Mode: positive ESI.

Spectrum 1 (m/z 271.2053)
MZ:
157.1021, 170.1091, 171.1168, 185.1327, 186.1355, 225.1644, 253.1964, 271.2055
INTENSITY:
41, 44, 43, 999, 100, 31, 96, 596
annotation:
C12H13+ (C7H14O lost), -, C13H15+ (C6H12O lost), C14H17+ (C5H10O lost), -, -, C19H25+ (H2O lost), precursor
Annotation: The ion is C19H27O+. Confidence 1.00. tR 261 s.

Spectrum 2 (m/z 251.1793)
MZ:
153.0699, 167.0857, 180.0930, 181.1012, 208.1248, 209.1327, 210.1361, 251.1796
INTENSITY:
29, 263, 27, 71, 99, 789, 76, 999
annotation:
-, C13H11+ (C6H12 lost), -, C14H13+ (C5H10 lost), C16H16+•, C16H17+ (C3H6 lost), -, precursor
Annotation: The ion is C19H23+. Confidence 1.00. tR 268 s.

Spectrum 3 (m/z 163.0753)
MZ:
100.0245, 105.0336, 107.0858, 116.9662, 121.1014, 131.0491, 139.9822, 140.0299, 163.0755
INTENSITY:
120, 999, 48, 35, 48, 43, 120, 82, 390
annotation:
-, C7H5O+ (C3H6O lost), C8H11+ (C2O2 lost), -, -, C9H7O+ (CH4O lost), -, -, precursor
Annotation: The ion is C10H11O2+. Confidence 0.94. tR 262 s.

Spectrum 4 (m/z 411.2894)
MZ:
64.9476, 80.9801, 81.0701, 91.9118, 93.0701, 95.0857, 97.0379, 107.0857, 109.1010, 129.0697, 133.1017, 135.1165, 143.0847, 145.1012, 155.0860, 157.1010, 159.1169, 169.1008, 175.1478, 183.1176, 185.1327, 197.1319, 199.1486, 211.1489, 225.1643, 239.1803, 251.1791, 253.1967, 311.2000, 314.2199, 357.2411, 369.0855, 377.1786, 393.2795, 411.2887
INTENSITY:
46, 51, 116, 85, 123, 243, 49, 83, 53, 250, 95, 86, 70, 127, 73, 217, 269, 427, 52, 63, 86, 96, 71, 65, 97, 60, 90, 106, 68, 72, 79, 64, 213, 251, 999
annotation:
-, -, C6H9+, -, C7H9+, C7H11+, -, C8H11+, C8H13+, C10H9+, C10H13+, C10H15+, C11H11+, C11H13+, C12H11+, C12H13+, C12H15+, C13H13+, C13H19+, C14H15+, C14H17+, C15H17+, C15H19+, C16H19+, C17H21+ (C10H18O3 lost), C18H23+ (C9H16O3 lost), C19H23+ (C8H16O3 lost), -, C21H27O2+ (C6H12O lost), -, -, -, -, C27H37O2+ (H2O lost), precursor
Annotation: The ion is C27H39O3+. Class: Steroids and steroid derivatives. Confidence 1.00. tR 270 s.

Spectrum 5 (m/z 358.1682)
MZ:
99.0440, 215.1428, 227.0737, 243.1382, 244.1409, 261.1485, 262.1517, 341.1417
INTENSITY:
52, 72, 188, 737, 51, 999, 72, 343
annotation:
C5H7O2+, C15H19O+ (C2H9NO4S lost), C11H15O3S+ (C6H13NO2 lost), C16H19O2+ (CH9NO3S lost), -, C16H21O3+ (CH7NO2S lost), -, C17H25O5S+ (NH3 lost)
Annotation: Likely formula C17H24O5S ([M+NH4]+, ion C17H28NO5S+). Confidence 0.97. tR 265 s.

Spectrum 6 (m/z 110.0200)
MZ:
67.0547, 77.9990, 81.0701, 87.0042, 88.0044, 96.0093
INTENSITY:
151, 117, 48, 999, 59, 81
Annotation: No annotation. tR 268 s.

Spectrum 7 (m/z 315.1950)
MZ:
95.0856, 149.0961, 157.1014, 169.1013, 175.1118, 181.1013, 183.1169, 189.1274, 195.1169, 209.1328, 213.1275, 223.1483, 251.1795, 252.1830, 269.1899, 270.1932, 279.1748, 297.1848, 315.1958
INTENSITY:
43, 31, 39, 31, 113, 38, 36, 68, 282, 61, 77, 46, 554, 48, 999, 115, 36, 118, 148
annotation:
C7H11+, -, -, -, C12H15O+ (C8H12O2 lost), -, -, C13H17O+ (C7H10O2 lost), C15H15+ (C5H12O3 lost), C16H17+ (C4H10O3 lost), C15H17O+ (C5H10O2 lost), C17H19+ (C3H8O3 lost), C19H23+ (CH2O2 + H2O lost), -, C19H25O+ (CH2O2 lost), -, -, C20H25O2+ (H2O lost), precursor
Annotation: The ion is C20H27O3+. Class: Prenol lipids. Confidence 1.00. tR 262 s.

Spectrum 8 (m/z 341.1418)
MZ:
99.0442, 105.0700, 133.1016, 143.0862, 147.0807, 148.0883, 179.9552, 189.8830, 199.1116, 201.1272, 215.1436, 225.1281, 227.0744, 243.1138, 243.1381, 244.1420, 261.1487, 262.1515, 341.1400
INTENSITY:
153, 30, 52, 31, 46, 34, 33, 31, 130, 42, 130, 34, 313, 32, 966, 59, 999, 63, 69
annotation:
C5H7O2+, -, C10H13+, -, C10H11O+ (C7H14O4S lost), -, -, -, C14H15O+ (C3H10O4S lost), C14H17O+ (C3H8O4S lost), C15H19O+ (C2H6O4S lost), -, C11H15O3S+ (C6H10O2 lost), -, C16H19O2+ (CH6O3S lost), -, C16H21O3+ (CH4O2S lost), -, precursor
Annotation: The ion is C17H25O5S+. Another ion of the same compound would help confirm this. Confidence 0.95. tR 264 s.

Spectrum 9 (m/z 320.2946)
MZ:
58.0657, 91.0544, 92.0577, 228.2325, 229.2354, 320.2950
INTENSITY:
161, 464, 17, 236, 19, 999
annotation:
C3H8N+, C7H7+, -, C14H30NO+ (C7H8 lost), -, precursor
Annotation: Likely formula C21H38NO ([M]+, ion C21H38NO+). Class: Benzene and substituted derivatives. Confidence 0.95. tR 266 s.
Candidates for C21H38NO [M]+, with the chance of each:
benzyl-(12-hydroxydodecyl)-dimethylazanium, C[N+](C)(CCCCCCCCCCCCO)Cc1ccccc1 0.48
benzyl-(2-hydroxydodecyl)-dimethylazanium, CCCCCCCCCCC(O)C[N+](C)(C)Cc1ccccc1 0.12
benzyl-(11-hydroxydodecyl)-dimethylazanium, CC(O)CCCCCCCCCC[N+](C)(C)Cc1ccccc1 0.10
something else 0.30

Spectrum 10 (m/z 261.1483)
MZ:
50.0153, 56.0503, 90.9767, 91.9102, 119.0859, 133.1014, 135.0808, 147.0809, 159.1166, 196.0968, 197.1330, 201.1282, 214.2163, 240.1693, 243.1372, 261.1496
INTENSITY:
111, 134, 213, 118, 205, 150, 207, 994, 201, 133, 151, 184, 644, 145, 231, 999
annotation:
C4H2+•, -, -, -, C9H11+ (C7H10O3 lost), C10H13+ (C6H8O3 lost), C9H11O+ (C7H10O2 lost), C10H11O+ (C6H10O2 lost), C12H15+ (C4H6O3 lost), -, C15H17+ (CH2O2 + H2O lost), C14H17O+ (C2H4O2 lost), -, -, C16H19O2+ (H2O lost), precursor
Annotation: The ion is C16H21O3+. Confidence 0.99. tR 261 s.

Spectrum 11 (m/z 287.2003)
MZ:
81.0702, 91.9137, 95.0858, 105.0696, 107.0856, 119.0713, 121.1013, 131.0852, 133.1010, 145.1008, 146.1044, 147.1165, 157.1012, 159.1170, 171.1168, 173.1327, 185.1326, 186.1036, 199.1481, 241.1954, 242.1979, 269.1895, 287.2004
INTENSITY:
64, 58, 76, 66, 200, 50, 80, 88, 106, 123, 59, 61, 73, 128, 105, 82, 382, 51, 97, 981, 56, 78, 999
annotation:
C6H9+, -, C7H11+ (C12H16O2 lost), C8H9+ (C11H18O2 lost), C8H11+ (C11H16O2 lost), -, C9H13+ (C10H14O2 lost), C10H11+ (C9H16O2 lost), C10H13+ (C9H14O2 lost), C11H13+ (C8H14O2 lost), -, C11H15+ (C8H12O2 lost), C12H13+ (C7H14O2 lost), C12H15+ (C7H12O2 lost), C13H15+ (C6H12O2 lost), C13H17+ (C6H10O2 lost), C14H17+ (C5H10O2 lost), -, C15H19+ (C4H8O2 lost), C18H25+ (CH2O2 lost), -, C19H25O+ (H2O lost), precursor
Annotation: The ion is C19H27O2+. Confidence 1.00. tR 264 s.

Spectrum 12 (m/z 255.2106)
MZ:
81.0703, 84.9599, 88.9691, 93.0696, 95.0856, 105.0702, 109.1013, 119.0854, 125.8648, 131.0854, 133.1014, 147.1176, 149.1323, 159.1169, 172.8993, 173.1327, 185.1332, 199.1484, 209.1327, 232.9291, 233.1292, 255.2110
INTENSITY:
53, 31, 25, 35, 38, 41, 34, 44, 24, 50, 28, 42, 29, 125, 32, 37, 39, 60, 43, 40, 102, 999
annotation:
C6H9+ (C13H18 lost), -, -, C7H9+ (C12H18 lost), C7H11+ (C12H16 lost), C8H9+ (C11H18 lost), C8H13+ (C11H14 lost), C9H11+ (C10H16 lost), -, C10H11+ (C9H16 lost), C10H13+ (C9H14 lost), C11H15+ (C8H12 lost), C11H17+ (C8H10 lost), C12H15+ (C7H12 lost), -, C13H17+ (C6H10 lost), C14H17+ (C5H10 lost), C15H19+ (C4H8 lost), -, -, -, precursor
Annotation: The ion is C19H27+. Confidence 1.00. tR 269 s.
Candidates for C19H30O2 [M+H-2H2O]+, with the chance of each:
Androsterone, CC12CCC3C(CCC4CC(O)CCC43C)C1CCC2=O 0.12
CC12C=CCC1C1C(O)CC3CC(O)CCC3(C)C1CC2 0.06
something else 0.82

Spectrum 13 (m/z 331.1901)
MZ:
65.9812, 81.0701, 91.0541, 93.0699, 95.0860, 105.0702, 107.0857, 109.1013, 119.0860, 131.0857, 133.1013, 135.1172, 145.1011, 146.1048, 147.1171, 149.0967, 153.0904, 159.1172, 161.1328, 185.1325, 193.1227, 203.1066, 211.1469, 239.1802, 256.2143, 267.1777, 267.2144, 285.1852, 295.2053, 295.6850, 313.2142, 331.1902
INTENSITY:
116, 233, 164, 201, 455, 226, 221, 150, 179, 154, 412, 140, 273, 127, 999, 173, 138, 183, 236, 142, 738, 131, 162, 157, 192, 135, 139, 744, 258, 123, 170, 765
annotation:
-, C6H9+, C7H7+, C7H9+, C7H11+, C8H9+, C8H11+, C8H13+, C9H11+, C10H11+, C10H13+ (C10H14O4 lost), C10H15+ (C10H12O4 lost), C11H13+ (C9H14O4 lost), -, C11H15+ (C9H12O4 lost), C10H13O+ (C10H14O3 lost), C9H13O2+ (C11H14O2 lost), C12H15+ (C8H12O4 lost), C12H17+ (C8H10O4 lost), C14H17+ (C6H10O4 lost), C12H17O2+ (C8H10O2 lost), C13H15O2+ (C7H12O2 lost), -, C18H23+ (C2H4O4 lost), -, -, -, C19H25O2+ (CH2O2 lost), -, -, -, precursor
Annotation: The ion is C20H27O4+. Confidence 1.00. tR 269 s.

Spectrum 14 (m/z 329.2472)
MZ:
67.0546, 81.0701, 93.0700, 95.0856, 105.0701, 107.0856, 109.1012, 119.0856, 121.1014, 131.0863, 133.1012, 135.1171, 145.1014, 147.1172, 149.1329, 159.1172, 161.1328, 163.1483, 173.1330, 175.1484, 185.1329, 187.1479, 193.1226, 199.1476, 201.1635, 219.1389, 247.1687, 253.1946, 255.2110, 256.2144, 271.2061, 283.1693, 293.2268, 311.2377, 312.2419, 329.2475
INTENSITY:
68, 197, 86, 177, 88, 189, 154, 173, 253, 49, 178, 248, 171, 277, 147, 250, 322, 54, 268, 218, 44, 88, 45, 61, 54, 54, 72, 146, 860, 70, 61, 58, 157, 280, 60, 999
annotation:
C5H7+, C6H9+, C7H9+, C7H11+, C8H9+, C8H11+, C8H13+, C9H11+, C9H13+, C10H11+ (C12H22O2 lost), C10H13+ (C12H20O2 lost), C10H15+ (C12H18O2 lost), C11H13+ (C11H20O2 lost), C11H15+ (C11H18O2 lost), C11H17+ (C11H16O2 lost), C12H15+ (C10H18O2 lost), C12H17+ (C10H16O2 lost), C12H19+ (C10H14O2 lost), C13H17+ (C9H16O2 lost), C13H19+ (C9H14O2 lost), C14H17+ (C8H16O2 lost), C14H19+ (C8H14O2 lost), C12H17O2+ (C10H16 lost), C15H19+ (C7H14O2 lost), C15H21+ (C7H12O2 lost), C14H19O2+ (C8H14 lost), C16H23O2+ (C6H10 lost), C19H25+ (C3H8O2 lost), C19H27+ (C3H6O2 lost), -, C19H27O+ (C3H6O lost), -, C22H29+ (2 H2O lost), C22H31O+ (H2O lost), -, precursor
Annotation: The ion is C22H33O2+. Class: Steroids and steroid derivatives. Confidence 1.00. tR 269 s.

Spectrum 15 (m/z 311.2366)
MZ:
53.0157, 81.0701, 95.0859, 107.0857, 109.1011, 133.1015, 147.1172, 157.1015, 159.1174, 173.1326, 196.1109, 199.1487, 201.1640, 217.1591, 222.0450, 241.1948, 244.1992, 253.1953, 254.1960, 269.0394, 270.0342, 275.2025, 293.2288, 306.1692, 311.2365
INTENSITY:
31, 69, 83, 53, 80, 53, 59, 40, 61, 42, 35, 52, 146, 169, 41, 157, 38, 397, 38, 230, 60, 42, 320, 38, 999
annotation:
-, C6H9+, C7H11+, C8H11+, C8H13+, C10H13+ (C12H18O lost), C11H15+ (C11H16O lost), C12H13+ (C10H18O lost), C12H15+ (C10H16O lost), C13H17+ (C9H14O lost), -, C15H19+ (C7H12O lost), C15H21+ (C7H10O lost), C15H21O+ (C7H10 lost), -, C18H25+ (C4H6O lost), -, C19H25+ (C3H6O lost), -, -, -, -, -, -, precursor
Annotation: The ion is C22H31O+. Confidence 0.99. tR 269 s.
Candidates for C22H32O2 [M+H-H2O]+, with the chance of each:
CC(C=O)C1CCC2C3=CC=C4CC(O)CCC4(C)C3CCC21C 0.30
CC#CC1(O)CCC2C3CCC4CC(=O)CCC4(C)C3CCC21C 0.03
something else 0.67

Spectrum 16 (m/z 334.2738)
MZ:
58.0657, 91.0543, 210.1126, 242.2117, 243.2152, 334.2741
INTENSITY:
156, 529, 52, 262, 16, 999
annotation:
C3H8N+, C7H7+, -, C14H28NO2+ (C7H8 lost), -, precursor
Annotation: Likely formula C21H36NO2 ([M]+, ion C21H36NO2+). Class: Benzene and substituted derivatives. Confidence 0.98. tR 266 s.
Candidates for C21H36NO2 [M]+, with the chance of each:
C[N+](C)(CCCCCCCCCCCC(=O)O)Cc1ccccc1 (in silico) 0.20
something else 0.80

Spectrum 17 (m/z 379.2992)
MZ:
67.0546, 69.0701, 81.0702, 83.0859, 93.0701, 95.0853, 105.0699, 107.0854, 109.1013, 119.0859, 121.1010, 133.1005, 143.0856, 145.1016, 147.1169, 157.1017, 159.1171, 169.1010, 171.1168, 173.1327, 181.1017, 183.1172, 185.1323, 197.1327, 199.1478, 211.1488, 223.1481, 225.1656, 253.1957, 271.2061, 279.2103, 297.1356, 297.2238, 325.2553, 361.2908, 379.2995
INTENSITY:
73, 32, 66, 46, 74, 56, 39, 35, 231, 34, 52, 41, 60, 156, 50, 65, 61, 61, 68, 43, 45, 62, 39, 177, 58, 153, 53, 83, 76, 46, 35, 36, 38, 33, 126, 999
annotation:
C5H7+, C5H9+, C6H9+, C6H11+, C7H9+, C7H11+, C8H9+, C8H11+, C8H13+, C9H11+, C9H13+, C10H13+, C11H11+, C11H13+, C11H15+, C12H13+, C12H15+, C13H13+, C13H15+, C13H17+, C14H13+ (C13H26O lost), C14H15+ (C13H24O lost), C14H17+ (C13H22O lost), C15H17+ (C12H22O lost), C15H19+ (C12H20O lost), C16H19+ (C11H20O lost), C17H19+ (C10H20O lost), -, C19H25+ (C8H14O lost), C19H27O+ (C8H12 lost), C21H27+ (C6H12O lost), -, -, -, C27H37+ (H2O lost), precursor
Annotation: The ion is C27H39O+. Class: Steroids and steroid derivatives. Confidence 1.00. tR 270 s.

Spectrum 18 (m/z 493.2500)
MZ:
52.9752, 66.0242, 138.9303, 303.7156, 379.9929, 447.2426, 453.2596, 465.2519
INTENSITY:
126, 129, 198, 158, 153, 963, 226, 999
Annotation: Not annotated. tR 270 s.

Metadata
Organism or sample type: Rattus norvegicus
Mass spectrometer: Q Exactive
Preparation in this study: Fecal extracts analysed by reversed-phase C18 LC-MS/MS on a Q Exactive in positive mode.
Sample metadata: material: feces; setting: chronic disruption of rhythms; treatment: control diet
Title: ONR Primary - Rat - fecal
